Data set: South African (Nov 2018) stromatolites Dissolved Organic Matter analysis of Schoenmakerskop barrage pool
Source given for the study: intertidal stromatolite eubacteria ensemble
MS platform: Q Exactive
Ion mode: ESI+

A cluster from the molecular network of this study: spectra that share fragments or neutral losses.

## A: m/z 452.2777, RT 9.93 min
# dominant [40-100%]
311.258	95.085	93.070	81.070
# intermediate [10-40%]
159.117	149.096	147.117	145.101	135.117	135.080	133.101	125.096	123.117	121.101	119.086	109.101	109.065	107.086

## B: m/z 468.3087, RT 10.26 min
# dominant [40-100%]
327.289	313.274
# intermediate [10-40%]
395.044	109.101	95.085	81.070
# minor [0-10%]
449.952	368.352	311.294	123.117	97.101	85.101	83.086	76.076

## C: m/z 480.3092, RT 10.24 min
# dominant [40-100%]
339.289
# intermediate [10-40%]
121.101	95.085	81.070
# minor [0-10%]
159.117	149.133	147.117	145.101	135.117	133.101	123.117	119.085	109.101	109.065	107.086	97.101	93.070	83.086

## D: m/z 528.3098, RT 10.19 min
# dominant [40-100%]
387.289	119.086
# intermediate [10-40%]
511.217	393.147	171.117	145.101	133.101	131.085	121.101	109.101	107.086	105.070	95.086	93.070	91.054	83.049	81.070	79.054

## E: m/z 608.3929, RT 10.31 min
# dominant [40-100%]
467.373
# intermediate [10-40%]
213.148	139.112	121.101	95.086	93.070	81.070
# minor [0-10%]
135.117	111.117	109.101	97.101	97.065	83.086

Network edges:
C - A: 28.032 (+C2H4)
E - C: 128.084 (+C7H12O2)
D - C: 48.001 (+C4)
C - B: 12.001 (+C)

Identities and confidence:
C: LPE 18:1, C23H46NO7P, [M+H]+; lysophosphatidylethanolamine by its class-specific fragments. Double-bond position and branching are not determined.
A: LPE 16:1, C21H42NO7P, [M+H]+; lysophosphatidylethanolamine by its class-specific fragments.
E: Ion formula C30H59NO9P+; adduct and structure open. Likely class: Glycerophospholipids.
D: lysophosphatidylethanolamine; LPE 22:5; C27H46NO7P; [M+H]+.
B: [M+H]+ of LPE 17:0, C22H46NO7P (rule-based lipid annotation).
